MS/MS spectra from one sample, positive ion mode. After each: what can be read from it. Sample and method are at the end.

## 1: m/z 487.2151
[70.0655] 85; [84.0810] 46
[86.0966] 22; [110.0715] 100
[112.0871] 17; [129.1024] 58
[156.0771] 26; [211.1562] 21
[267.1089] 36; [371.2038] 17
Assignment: Fragments: 110.0715 C5H8N3+, 70.0655 C4H8N+. Ion C19H31N6O9+, likely [M+H]+ of C19H30N6O9; structure open. Confidence 0.96. tR 19 s.
Ranked candidates for C19H30N6O9 [M+H]+: CC(O)C(NC(=O)C(NC(=O)C(CCC(=O)O)NC(=O)C(N)Cc1cnc[nH]1)C(C)O)C(=O)O (in silico) 0.11; CC(O)C(NC(=O)C(NC(=O)C(Cc1cnc[nH]1)NC(=O)C(N)CCC(=O)O)C(C)O)C(=O)O (in silico) 0.05; not listed 0.84

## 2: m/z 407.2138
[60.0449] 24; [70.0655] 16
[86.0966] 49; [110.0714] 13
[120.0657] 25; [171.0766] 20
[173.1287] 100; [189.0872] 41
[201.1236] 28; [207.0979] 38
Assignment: Ion C16H31N4O8+, likely [M+H]+ of C16H30N4O8; structure open. Likely class: Polypeptides. Confidence 0.95. tR 30 s.
Ranked candidates for C16H30N4O8 [M+H]+: CC(C)CC(NC(=O)C(N)CO)C(=O)NC(CO)C(=O)NC(C(=O)O)C(C)O (in silico) 0.12; not listed 0.88

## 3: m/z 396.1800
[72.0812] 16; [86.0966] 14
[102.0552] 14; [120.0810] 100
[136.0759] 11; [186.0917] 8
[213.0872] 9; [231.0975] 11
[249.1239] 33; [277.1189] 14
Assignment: The ion is C15H30N3O7S+. This ion alone may not settle the call. Confidence 0.90. tR 63 s.

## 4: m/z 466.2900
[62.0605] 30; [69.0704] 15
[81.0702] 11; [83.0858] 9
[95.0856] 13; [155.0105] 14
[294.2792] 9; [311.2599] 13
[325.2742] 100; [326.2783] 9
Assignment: Fragment formulas: 325.2742 C20H37O3+, 311.2599 C19H35O3+, 155.0105 C3H8O5P+, 95.0856 C7H11+, 69.0704 C5H9+, 62.0605 C2H8NO+. Lipid LPE 17:1 (C22H44NO7P, [M+H]+); chains and positions are not fixed. Confidence 0.95. tR 363 s.

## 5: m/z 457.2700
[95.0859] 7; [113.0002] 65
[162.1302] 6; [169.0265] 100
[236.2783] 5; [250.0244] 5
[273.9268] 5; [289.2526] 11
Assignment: Ion C22H43NaO6P+, likely [M+Na]+ of C22H43O6P; structure open. This ion alone may not settle the call. Confidence 0.91. tR 426 s.

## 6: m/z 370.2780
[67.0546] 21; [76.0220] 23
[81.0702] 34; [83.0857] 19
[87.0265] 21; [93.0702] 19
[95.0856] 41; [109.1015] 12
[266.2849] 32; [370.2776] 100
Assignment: Main product ions: 266.2849 C18H36N+, 95.0856 C7H11+, 81.0702 C6H9+, 76.0220 C2H6NS+. Best ion formula, uncertain: C21H40NO2S+. Confidence 0.66. tR 432 s.
Ranked candidates for C21H39NO2S [M+H]+: CCCCCCCCC=CCCCCCCCC1NC(C(=O)O)CS1 (in silico) 0.16; not listed 0.84

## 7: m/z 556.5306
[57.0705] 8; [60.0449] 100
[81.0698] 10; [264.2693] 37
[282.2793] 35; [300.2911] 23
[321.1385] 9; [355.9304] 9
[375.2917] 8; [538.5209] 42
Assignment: Fragments: 538.5209 C34H68NO3+, 264.2693 C18H34N+, 60.0449 C2H6NO+. The ion is C34H70NO4+. Likely class: Sphingolipids. Confidence 1.00. tR 558 s.

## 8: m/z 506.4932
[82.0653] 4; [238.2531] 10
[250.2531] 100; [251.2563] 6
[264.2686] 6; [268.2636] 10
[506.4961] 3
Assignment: Assigned ions: 268.2636 C17H34NO+, 264.2686 C18H34N+, 250.2531 C17H32N+, 238.2531 C16H32N+. Ion C33H64NO2+, likely [M+H-H2O]+ of C33H65NO3; structure open. Likely class: Sphingolipids. Confidence 0.98. tR 606 s.

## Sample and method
Species: Mus musculus
Mass spectrometer: Q Exactive
Run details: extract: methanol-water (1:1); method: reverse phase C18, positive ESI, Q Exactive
Project: ABX 3D Mouse Plates 1-16
Tags: 3DMouse
MassIVE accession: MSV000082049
